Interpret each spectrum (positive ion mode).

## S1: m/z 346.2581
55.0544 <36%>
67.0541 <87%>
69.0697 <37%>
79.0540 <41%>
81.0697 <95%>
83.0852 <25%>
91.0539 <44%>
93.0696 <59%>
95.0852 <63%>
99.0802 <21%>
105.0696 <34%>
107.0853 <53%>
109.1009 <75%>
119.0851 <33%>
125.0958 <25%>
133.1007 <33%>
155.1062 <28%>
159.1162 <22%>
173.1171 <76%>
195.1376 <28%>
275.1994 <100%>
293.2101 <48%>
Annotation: C18H36NO5+; most likely C18H32O5 as [M+NH4]+. No structure assigned. Eluted at 325 s.
Annotated peaks: 55.0544 C4H7+; 67.0541 C5H7+; 69.0697 C5H9+; 79.0540 C6H7+; 81.0697 C6H9+; 83.0852 C6H11+; 91.0539 C7H7+; 93.0696 C7H9+; 95.0852 C7H11+; 99.0802 C6H11O+; 105.0696 C8H9+; 107.0853 C8H11+; 109.1009 C8H13+; 119.0851 C9H11+; 125.0958 C8H13O+; 133.1007 C10H13+; 155.1062 C9H15O2+; 159.1162 C12H15+; 173.1171 C9H17O3+; 275.1994 C18H27O2+; 293.2101 C18H29O3+

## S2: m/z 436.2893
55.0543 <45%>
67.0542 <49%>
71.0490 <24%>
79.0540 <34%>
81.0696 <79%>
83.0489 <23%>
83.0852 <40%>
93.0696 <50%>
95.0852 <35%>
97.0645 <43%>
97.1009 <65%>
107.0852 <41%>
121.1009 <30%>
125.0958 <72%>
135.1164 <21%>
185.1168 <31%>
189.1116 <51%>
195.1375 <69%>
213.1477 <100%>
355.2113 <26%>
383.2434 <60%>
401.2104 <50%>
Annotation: C21H42NO8+; most likely C21H38O8 as [M+NH4]+. No structure assigned. Eluted at 325 s.
Annotated peaks: 55.0543 C4H7+; 67.0542 C5H7+; 71.0490 C4H7O+; 79.0540 C6H7+; 81.0696 C6H9+; 83.0489 C5H7O+; 83.0852 C6H11+; 93.0696 C7H9+; 95.0852 C7H11+; 97.0645 C6H9O+; 97.1009 C7H13+; 107.0852 C8H11+; 121.1009 C9H13+; 125.0958 C8H13O+; 135.1164 C10H15+; 185.1168 C10H17O3+; 189.1116 C9H17O4+; 195.1375 C12H19O2+; 213.1477 C12H21O3+; 355.2113 C19H31O6+; 383.2434 C21H35O6+

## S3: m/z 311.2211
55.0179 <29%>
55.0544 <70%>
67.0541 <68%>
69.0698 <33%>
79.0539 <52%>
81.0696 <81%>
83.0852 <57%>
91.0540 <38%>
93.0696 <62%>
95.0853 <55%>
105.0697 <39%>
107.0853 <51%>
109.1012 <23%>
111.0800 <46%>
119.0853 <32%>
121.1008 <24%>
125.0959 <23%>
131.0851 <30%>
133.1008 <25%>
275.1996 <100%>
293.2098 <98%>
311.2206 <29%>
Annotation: Ion formula C18H31O4+; adduct and structure open. Eluted at 327 s.
Annotated peaks: 55.0179 C3H3O+; 55.0544 C4H7+; 67.0541 C5H7+; 69.0698 C5H9+; 79.0539 C6H7+; 81.0696 C6H9+; 83.0852 C6H11+; 91.0540 C7H7+; 93.0696 C7H9+; 95.0853 C7H11+; 105.0697 C8H9+; 107.0853 C8H11+; 109.1012 C8H13+; 111.0800 C7H11O+; 119.0853 C9H11+; 121.1008 C9H13+; 125.0959 C8H13O+; 131.0851 C10H11+; 133.1008 C10H13+; 275.1996 C18H27O2+; 293.2098 C18H29O3+; 311.2206 C18H31O4+ precursor

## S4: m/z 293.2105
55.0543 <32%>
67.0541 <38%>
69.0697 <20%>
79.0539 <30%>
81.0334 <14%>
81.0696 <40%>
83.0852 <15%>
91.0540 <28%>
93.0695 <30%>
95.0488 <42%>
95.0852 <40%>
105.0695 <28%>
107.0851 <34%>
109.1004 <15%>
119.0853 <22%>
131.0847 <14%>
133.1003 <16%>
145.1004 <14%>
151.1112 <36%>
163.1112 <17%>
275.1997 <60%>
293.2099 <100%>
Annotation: Ion formula C18H29O3+; adduct and structure open. Likely class: Fatty Acyls. Eluted at 326 s.
Annotated peaks: 55.0543 C4H7+; 67.0541 C5H7+; 69.0697 C5H9+; 79.0539 C6H7+; 81.0334 C5H5O+; 81.0696 C6H9+; 83.0852 C6H11+; 91.0540 C7H7+; 93.0695 C7H9+; 95.0488 C6H7O+; 95.0852 C7H11+; 105.0695 C8H9+; 107.0851 C8H11+; 109.1004 C8H13+; 119.0853 C9H11+; 131.0847 C10H11+; 133.1003 C10H13+; 145.1004 C11H13+; 151.1112 C10H15O+; 163.1112 C11H15O+; 275.1997 C18H27O2+; 293.2099 C18H29O3+ precursor

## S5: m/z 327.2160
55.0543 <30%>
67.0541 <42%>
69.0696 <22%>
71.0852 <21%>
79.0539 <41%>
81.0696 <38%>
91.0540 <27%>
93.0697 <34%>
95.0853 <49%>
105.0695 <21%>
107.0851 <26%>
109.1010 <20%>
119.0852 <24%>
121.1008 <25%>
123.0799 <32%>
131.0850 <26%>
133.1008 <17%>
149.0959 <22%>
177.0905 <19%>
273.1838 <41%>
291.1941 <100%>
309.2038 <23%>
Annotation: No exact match. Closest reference: FA 18:2;O3 ([M+H-H2O]+ 311.2217), shifted by +15.9949 (+O). 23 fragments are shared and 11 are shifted. That gives C18H31O5+. Suggests an extra oxygen (hydroxylated or oxidized form). The scaffold is a hypothesis. Eluted at 324 s.
Annotated peaks: 55.0543 C4H7+; 67.0541 C5H7+; 69.0696 C5H9+; 79.0539 C6H7+; 81.0696 C6H9+; 91.0540 C7H7+; 93.0697 C7H9+; 95.0853 C7H11+; 105.0695 C8H9+; 107.0851 C8H11+; 109.1010 C8H13+; 119.0852 C9H11+; 121.1008 C9H13+; 123.0799 C8H11O+; 131.0850 C10H11+; 133.1008 C10H13+; 149.0959 C10H13O+; 273.1838 C18H25O2+; 291.1941 C18H27O3+; 309.2038 C18H29O4+

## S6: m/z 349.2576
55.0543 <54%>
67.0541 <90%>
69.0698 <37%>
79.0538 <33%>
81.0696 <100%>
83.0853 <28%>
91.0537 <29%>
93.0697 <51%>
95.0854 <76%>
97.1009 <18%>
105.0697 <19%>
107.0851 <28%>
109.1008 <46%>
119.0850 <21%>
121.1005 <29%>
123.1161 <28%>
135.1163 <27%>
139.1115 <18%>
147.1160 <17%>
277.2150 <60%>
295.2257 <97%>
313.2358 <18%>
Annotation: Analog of FA 18:1;O2; mass difference +34.0055, +H2O2. (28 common, 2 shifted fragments) So [M+H]+ of C18H36O6. The link is tentative. Eluted at 327 s.
Annotated peaks: 55.0543 C4H7+; 67.0541 C5H7+; 69.0698 C5H9+; 79.0538 C6H7+; 81.0696 C6H9+; 83.0853 C6H11+; 91.0537 C7H7+; 93.0697 C7H9+; 95.0854 C7H11+; 97.1009 C7H13+; 105.0697 C8H9+; 107.0851 C8H11+; 109.1008 C8H13+; 119.0850 C9H11+; 121.1005 C9H13+; 123.1161 C9H15+; 135.1163 C10H15+; 139.1115 C9H15O+; 147.1160 C11H15+; 295.2257 C18H31O3+; 313.2358 C18H33O4+

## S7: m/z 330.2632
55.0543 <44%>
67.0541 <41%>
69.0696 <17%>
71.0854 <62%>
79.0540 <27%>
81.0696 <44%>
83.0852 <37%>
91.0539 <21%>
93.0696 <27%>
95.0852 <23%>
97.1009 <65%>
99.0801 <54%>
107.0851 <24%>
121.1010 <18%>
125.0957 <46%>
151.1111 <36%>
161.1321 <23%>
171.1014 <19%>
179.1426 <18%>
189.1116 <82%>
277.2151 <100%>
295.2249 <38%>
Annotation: C18H36NO4+; most likely C18H32O4 as [M+NH4]+. No structure assigned. Eluted at 326 s.
Annotated peaks: 55.0543 C4H7+; 67.0541 C5H7+; 69.0696 C5H9+; 71.0854 C5H11+; 79.0540 C6H7+; 81.0696 C6H9+; 83.0852 C6H11+; 91.0539 C7H7+; 93.0696 C7H9+; 95.0852 C7H11+; 97.1009 C7H13+; 99.0801 C6H11O+; 107.0851 C8H11+; 121.1010 C9H13+; 125.0957 C8H13O+; 151.1111 C10H15O+; 161.1321 C12H17+; 171.1014 C9H15O3+; 179.1426 C12H19O+; 189.1116 C9H17O4+; 277.2151 C18H29O2+; 295.2249 C18H31O3+

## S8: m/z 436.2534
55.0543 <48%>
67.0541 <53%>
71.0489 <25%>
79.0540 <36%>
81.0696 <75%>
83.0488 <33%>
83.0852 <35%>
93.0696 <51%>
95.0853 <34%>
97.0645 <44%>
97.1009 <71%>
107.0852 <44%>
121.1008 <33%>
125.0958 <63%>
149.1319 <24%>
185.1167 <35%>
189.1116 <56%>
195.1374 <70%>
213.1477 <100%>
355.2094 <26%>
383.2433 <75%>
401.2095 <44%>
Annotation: Ion formula C20H38NO9+; adduct and structure open. Eluted at 324 s.
Annotated peaks: 55.0543 C4H7+; 67.0541 C5H7+; 71.0489 C4H7O+; 79.0540 C6H7+; 81.0696 C6H9+; 83.0488 C5H7O+; 83.0852 C6H11+; 93.0696 C7H9+; 95.0853 C7H11+; 97.0645 C6H9O+; 97.1009 C7H13+; 107.0852 C8H11+; 121.1008 C9H13+; 125.0958 C8H13O+; 149.1319 C11H17+; 185.1167 C10H17O3+; 189.1116 C9H17O4+; 195.1374 C12H19O2+; 213.1477 C12H21O3+; 355.2094 C19H31O6+

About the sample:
Organism: Mus musculus
Instrument: Q Exactive
Dataset: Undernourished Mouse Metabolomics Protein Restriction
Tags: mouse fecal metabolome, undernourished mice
